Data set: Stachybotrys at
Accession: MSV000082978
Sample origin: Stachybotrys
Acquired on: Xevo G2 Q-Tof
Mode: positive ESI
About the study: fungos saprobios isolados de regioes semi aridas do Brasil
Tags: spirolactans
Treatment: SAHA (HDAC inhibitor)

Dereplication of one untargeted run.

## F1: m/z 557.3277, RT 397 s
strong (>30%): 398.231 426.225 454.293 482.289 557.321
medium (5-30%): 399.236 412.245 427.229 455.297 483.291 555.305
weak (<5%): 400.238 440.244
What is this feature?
Ion C31H45N2O7+, likely [M+H]+ of C31H44N2O7; structure open. Class: Carboxylic acids and derivatives. (p = 0.98).
Annotated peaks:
557.321 C31H45N2O7+ (precursor)
482.289 C29H40NO5+
454.293 C28H40NO4+
440.244 C26H34NO5+
426.225 C25H32NO5+
398.231 C24H32NO4+

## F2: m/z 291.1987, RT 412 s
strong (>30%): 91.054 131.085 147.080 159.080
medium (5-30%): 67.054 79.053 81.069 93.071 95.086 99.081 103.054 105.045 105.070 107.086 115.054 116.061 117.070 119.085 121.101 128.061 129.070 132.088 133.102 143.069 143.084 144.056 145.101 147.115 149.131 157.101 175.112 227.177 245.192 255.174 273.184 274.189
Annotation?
The ion is C18H27O3+. (p = 1.00).
Annotated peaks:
273.184 C18H25O2+
255.174 C18H23O+
175.112 C12H15O+
159.080 C11H11O+
157.101 C12H13+
149.131 C11H17+
147.115 C11H15+
147.080 C10H11O+
145.101 C11H13+
143.069 C7H11O3+
131.085 C10H11+
129.070 C10H9+
128.061 C10H8+•
119.085 C9H11+
117.070 C9H9+
116.061 C9H8+•
115.054 C9H7+
107.086 C8H11+
105.070 C8H9+
103.054 C8H7+
99.081 C6H11O+
95.086 C7H11+
93.071 C7H9+
91.054 C7H7+
81.069 C6H9+
79.053 C6H7+
67.054 C5H7+
Ranked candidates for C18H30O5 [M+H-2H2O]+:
CCCCCC(=O)CCC1C(O)CC(O)C1CC=CCC(=O)O, p=0.33
none of these, p=0.67

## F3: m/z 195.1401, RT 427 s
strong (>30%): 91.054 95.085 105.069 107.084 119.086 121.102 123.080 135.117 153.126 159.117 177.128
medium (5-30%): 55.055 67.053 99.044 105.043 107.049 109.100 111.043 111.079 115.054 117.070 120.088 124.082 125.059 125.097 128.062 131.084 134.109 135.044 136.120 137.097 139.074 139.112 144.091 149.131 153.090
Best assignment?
The ion is C12H19O2+. (p = 1.00).
Annotated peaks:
177.128 C12H17O+
159.117 C12H15+
153.090 C9H13O2+
149.131 C11H17+
139.112 C9H15O+
135.117 C10H15+
134.109 C10H14+•
125.097 C8H13O+
125.059 C7H9O2+
123.080 C8H11O+
119.086 C9H11+
117.070 C9H9+
115.054 C9H7+
111.043 C6H7O2+
109.100 C8H13+
107.084 C8H11+
107.049 C7H7O+
105.069 C8H9+
99.044 C5H7O2+
95.085 C7H11+
91.054 C7H7+
67.053 C5H7+
55.055 C4H7+

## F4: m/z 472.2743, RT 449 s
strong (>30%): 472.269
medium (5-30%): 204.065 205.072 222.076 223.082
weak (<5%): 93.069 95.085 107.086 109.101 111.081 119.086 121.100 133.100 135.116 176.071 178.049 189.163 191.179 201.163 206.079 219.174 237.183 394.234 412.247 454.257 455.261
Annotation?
Ion C27H38NO6+, likely [M+H]+ of C27H37NO6; structure open. (p = 0.99).
Annotated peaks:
472.269 C27H38NO6+ (precursor)
454.257 C27H36NO5+
412.247 C25H34NO4+
237.183 C15H25O2+
222.076 C11H12NO4+
219.174 C15H23O+
205.072 C11H11NO3+•
204.065 C11H10NO3+
201.163 C15H21+
191.179 C14H23+
189.163 C14H21+
178.049 C9H8NO3+
176.071 C10H10NO2+
135.116 C10H15+
119.086 C9H11+
111.081 C7H11O+
109.101 C8H13+
107.086 C8H11+
95.085 C7H11+
93.069 C7H9+

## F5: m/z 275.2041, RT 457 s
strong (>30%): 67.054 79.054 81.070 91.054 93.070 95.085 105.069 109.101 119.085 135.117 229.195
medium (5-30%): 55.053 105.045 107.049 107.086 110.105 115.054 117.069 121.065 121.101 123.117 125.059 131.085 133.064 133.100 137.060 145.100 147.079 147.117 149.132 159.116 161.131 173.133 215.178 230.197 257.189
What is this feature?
The ion is C18H27O2+. (p = 1.00).
Annotated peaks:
257.189 C18H25O+
229.195 C17H25+
215.178 C16H23+
173.133 C13H17+
159.116 C12H15+
149.132 C11H17+
147.117 C11H15+
147.079 C10H11O+
145.100 C11H13+
137.060 C8H9O2+
135.117 C10H15+
133.064 C9H9O+
131.085 C10H11+
125.059 C7H9O2+
123.117 C9H15+
121.065 C8H9O+
119.085 C9H11+
117.069 C9H9+
115.054 C9H7+
109.101 C8H13+
107.086 C8H11+
107.049 C7H7O+
105.069 C8H9+
95.085 C7H11+
93.070 C7H9+
91.054 C7H7+
81.070 C6H9+
79.054 C6H7+
67.054 C5H7+
55.053 C4H7+

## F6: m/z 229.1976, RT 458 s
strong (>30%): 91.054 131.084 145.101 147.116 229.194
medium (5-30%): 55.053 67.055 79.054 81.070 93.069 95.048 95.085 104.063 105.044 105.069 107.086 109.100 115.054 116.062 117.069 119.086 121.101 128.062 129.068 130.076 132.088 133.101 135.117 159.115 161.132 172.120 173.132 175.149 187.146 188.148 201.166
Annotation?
The ion is C17H25+. (p = 0.98).
Annotated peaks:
229.194 C17H25+ (precursor)
175.149 C13H19+
173.132 C13H17+
161.132 C12H17+
147.116 C11H15+
145.101 C11H13+
135.117 C10H15+
131.084 C10H11+
130.076 C10H10+•
119.086 C9H11+
117.069 C9H9+
116.062 C9H8+•
115.054 C9H7+
109.100 C8H13+
107.086 C8H11+
105.069 C8H9+
104.063 C8H8+•
95.085 C7H11+
93.069 C7H9+
91.054 C7H7+
81.070 C6H9+
79.054 C6H7+
67.055 C5H7+

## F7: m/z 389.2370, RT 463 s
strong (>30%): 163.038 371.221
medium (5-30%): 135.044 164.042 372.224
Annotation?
Level 3: related to the [M+H]+ ion of Ustusoic acid A, CC=CC=CC=CC(=O)OC1C=C(CO)C(O)(C(=O)O)C2(C)CCCC(C)(C)C12, with -O (-15.9949 Da). Likely C23H32O5, observed as [M+H]+. Most simply one oxygen fewer (a deoxy form), position undetermined.
Annotated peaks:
163.038 C9H7O3+
135.044 C8H7O2+

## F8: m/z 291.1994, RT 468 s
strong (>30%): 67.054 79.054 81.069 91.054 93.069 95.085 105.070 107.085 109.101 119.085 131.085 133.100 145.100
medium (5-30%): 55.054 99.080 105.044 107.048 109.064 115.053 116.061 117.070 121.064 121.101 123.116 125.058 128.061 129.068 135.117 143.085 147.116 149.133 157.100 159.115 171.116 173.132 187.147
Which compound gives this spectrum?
The ion is C18H27O3+. (p = 1.00).
Annotated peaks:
187.147 C14H19+
173.132 C13H17+
171.116 C13H15+
159.115 C12H15+
157.100 C12H13+
149.133 C11H17+
147.116 C11H15+
145.100 C11H13+
143.085 C11H11+
135.117 C10H15+
131.085 C10H11+
128.061 C10H8+•
123.116 C9H15+
121.064 C8H9O+
119.085 C9H11+
117.070 C9H9+
116.061 C9H8+•
115.053 C9H7+
109.101 C8H13+
109.064 C7H9O+
107.085 C8H11+
107.048 C7H7O+
105.070 C8H9+
99.080 C6H11O+
95.085 C7H11+
93.069 C7H9+
91.054 C7H7+
81.069 C6H9+
79.054 C6H7+
67.054 C5H7+
55.054 C4H7+

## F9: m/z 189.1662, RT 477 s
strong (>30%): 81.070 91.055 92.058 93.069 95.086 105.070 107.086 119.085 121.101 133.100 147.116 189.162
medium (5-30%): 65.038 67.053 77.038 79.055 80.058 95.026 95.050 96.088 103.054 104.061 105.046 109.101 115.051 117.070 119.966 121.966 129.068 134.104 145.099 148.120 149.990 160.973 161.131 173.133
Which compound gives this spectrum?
The ion is C14H21+. (p = 1.00).
Annotated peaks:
189.162 C14H21+ (precursor)
173.133 C13H17+
147.116 C11H15+
119.085 C9H11+
117.070 C9H9+
109.101 C8H13+
107.086 C8H11+
105.070 C8H9+
103.054 C8H7+
95.086 C7H11+
93.069 C7H9+
91.055 C7H7+
81.070 C6H9+
79.055 C6H7+
77.038 C6H5+
65.038 C5H5+

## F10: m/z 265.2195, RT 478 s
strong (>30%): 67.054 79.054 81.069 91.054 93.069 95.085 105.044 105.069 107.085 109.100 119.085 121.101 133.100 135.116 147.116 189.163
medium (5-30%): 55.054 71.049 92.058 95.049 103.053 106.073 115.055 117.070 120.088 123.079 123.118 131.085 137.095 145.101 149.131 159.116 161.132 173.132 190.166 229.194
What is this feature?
The ion is C17H29O2+. (p = 0.99).
Annotated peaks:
229.194 C17H25+
189.163 C14H21+
161.132 C12H17+
149.131 C11H17+
147.116 C11H15+
145.101 C11H13+
137.095 C9H13O+
135.116 C10H15+
131.085 C10H11+
123.118 C9H15+
123.079 C8H11O+
119.085 C9H11+
117.070 C9H9+
115.055 C9H7+
109.100 C8H13+
107.085 C8H11+
105.069 C8H9+
103.053 C8H7+
95.085 C7H11+
95.049 C6H7O+
93.069 C7H9+
91.054 C7H7+
81.069 C6H9+
79.054 C6H7+
71.049 C4H7O+
67.054 C5H7+
55.054 C4H7+

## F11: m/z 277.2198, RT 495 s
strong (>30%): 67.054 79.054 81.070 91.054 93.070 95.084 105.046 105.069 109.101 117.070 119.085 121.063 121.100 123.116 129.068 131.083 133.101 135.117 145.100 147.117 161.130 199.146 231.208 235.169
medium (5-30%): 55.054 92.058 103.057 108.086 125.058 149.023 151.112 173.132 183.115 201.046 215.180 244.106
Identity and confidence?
The ion is C18H29O2+. (p = 1.00).
Annotated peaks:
235.169 C15H23O2+
215.180 C16H23+
173.132 C13H17+
151.112 C10H15O+
147.117 C11H15+
145.100 C11H13+
135.117 C10H15+
123.116 C9H15+
119.085 C9H11+
117.070 C9H9+
109.101 C8H13+
105.069 C8H9+
95.084 C7H11+
93.070 C7H9+
91.054 C7H7+
81.070 C6H9+
79.054 C6H7+
67.054 C5H7+
55.054 C4H7+

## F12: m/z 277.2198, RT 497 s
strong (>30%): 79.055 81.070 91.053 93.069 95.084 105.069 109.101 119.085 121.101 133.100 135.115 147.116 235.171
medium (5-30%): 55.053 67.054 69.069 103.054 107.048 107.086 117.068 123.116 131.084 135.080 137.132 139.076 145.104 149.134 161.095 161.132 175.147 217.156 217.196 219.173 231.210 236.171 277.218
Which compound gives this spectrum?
The ion is C18H29O2+. (p = 1.00).
Annotated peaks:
277.218 C18H29O2+ (precursor)
231.210 C17H27+
219.173 C15H23O+
217.196 C16H25+
175.147 C13H19+
161.132 C12H17+
161.095 C11H13O+
147.116 C11H15+
139.076 C8H11O2+
137.132 C10H17+
135.080 C9H11O+
131.084 C10H11+
123.116 C9H15+
119.085 C9H11+
109.101 C8H13+
107.086 C8H11+
107.048 C7H7O+
105.069 C8H9+
103.054 C8H7+
95.084 C7H11+
93.069 C7H9+
81.070 C6H9+
79.055 C6H7+
69.069 C5H9+
67.054 C5H7+

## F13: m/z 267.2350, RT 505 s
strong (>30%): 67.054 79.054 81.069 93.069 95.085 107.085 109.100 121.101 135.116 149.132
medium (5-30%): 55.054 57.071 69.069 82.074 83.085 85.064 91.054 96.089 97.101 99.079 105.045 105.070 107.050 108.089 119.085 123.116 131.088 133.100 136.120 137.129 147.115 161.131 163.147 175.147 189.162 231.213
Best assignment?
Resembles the [M+H-H2O]+ spectrum of FA 17:2;O (m/z 265.2162); the precursor differs by +H2. Ion formula C17H31O2+. Reads as two more hydrogens (a reduced form). The formula is firmer than the structure.
Annotated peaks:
163.147 C12H19+
149.132 C11H17+
135.116 C10H15+
123.116 C9H15+
119.085 C9H11+
109.100 C8H13+
107.085 C8H11+
105.070 C8H9+
99.079 C6H11O+
97.101 C7H13+
95.085 C7H11+
93.069 C7H9+
91.054 C7H7+
85.064 C5H9O+
83.085 C6H11+
81.069 C6H9+
79.054 C6H7+
69.069 C5H9+
67.054 C5H7+
57.071 C4H9+
55.054 C4H7+

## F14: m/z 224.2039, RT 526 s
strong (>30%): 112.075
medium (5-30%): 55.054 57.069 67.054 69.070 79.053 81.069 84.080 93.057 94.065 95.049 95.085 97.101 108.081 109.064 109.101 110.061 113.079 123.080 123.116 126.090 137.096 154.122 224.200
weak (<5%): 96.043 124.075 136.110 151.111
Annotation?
Ion C14H26NO+, likely [M+H]+ of C14H25NO; structure open. (p = 0.97).
Annotated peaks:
224.200 C14H26NO+ (precursor)
154.122 C9H16NO+
151.111 C10H15O+
137.096 C9H13O+
126.090 C7H12NO+
124.075 C7H10NO+
123.116 C9H15+
123.080 C8H11O+
112.075 C6H10NO+
110.061 C6H8NO+
109.101 C8H13+
109.064 C7H9O+
108.081 C7H10N+
97.101 C7H13+
96.043 C5H6NO+
95.085 C7H11+
95.049 C6H7O+
94.065 C6H8N+
84.080 C5H10N+
81.069 C6H9+
79.053 C6H7+
69.070 C5H9+
67.054 C5H7+
57.069 C4H9+
55.054 C4H7+

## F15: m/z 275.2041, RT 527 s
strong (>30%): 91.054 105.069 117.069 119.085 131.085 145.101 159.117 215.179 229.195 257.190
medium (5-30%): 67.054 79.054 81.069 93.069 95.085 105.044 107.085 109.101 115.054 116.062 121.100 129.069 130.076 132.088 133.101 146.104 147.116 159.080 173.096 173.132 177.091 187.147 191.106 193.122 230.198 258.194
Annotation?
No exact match. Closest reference: a known compound, CC1CCC2C(C(=O)O)=CC3(O)CC(C)(C)CC123 ([M+H-H2O]+ 233.1536), shifted by +42.0470 (+C3H6). Ion formula C18H27O2+. Treat the relationship as a lead only.
Annotated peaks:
257.190 C18H25O+
229.195 C17H25+
191.106 C12H15O2+
187.147 C14H19+
177.091 C11H13O2+
173.132 C13H17+
173.096 C12H13O+
159.117 C12H15+
159.080 C11H11O+
147.116 C11H15+
145.101 C11H13+
131.085 C10H11+
129.069 C10H9+
119.085 C9H11+
117.069 C9H9+
116.062 C9H8+•
115.054 C9H7+
109.101 C8H13+
107.085 C8H11+
105.069 C8H9+
95.085 C7H11+
93.069 C7H9+
91.054 C7H7+
81.069 C6H9+
79.054 C6H7+

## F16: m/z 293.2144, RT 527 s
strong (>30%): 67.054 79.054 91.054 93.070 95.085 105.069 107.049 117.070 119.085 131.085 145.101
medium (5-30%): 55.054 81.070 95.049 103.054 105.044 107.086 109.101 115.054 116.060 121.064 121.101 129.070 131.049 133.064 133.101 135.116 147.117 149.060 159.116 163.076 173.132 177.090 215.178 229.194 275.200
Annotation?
The ion is C18H29O3+. (p = 1.00).
Annotated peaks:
275.200 C18H27O2+
229.194 C17H25+
215.178 C16H23+
177.090 C11H13O2+
173.132 C13H17+
163.076 C10H11O2+
159.116 C12H15+
149.060 C9H9O2+
147.117 C11H15+
145.101 C11H13+
135.116 C10H15+
133.064 C9H9O+
131.085 C10H11+
131.049 C9H7O+
129.070 C10H9+
121.064 C8H9O+
119.085 C9H11+
117.070 C9H9+
115.054 C9H7+
109.101 C8H13+
107.086 C8H11+
107.049 C7H7O+
105.069 C8H9+
103.054 C8H7+
95.085 C7H11+
95.049 C6H7O+
93.070 C7H9+
91.054 C7H7+
81.070 C6H9+
79.054 C6H7+
67.054 C5H7+
55.054 C4H7+

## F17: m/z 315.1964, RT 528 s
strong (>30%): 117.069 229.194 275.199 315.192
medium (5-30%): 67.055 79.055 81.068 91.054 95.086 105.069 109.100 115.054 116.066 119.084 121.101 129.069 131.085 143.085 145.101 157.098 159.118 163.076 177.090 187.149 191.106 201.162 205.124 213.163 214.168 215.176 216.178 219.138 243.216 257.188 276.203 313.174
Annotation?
The ion is C18H28NaO3+. Another ion of the same compound would help confirm this. (p = 0.98).
Annotated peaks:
315.192 C18H28NaO3+ (precursor)
229.194 C17H25+
219.138 C14H19O2+
213.163 C16H21+
191.106 C12H15O2+
187.149 C14H19+
177.090 C11H13O2+
163.076 C10H11O2+
145.101 C11H13+
143.085 C11H11+
131.085 C10H11+
129.069 C10H9+
119.084 C9H11+
117.069 C9H9+
115.054 C9H7+
105.069 C8H9+
95.086 C7H11+
91.054 C7H7+
67.055 C5H7+

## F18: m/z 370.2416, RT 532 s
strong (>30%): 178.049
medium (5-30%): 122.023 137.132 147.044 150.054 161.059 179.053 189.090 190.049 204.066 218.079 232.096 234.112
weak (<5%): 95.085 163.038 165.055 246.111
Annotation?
The ion is C23H32NO3+. Class: Prenol lipids. (p = 0.96).
Annotated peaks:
246.111 C14H16NO3+
234.112 C13H16NO3+
232.096 C13H14NO3+
218.079 C12H12NO3+
204.066 C11H10NO3+
190.049 C10H8NO3+
189.090 C12H13O2+
178.049 C9H8NO3+
165.055 C9H9O3+
163.038 C9H7O3+
161.059 C10H9O2+
150.054 C8H8NO2+
147.044 C9H7O2+
137.132 C10H17+
122.023 C6H4NO2+
95.085 C7H11+
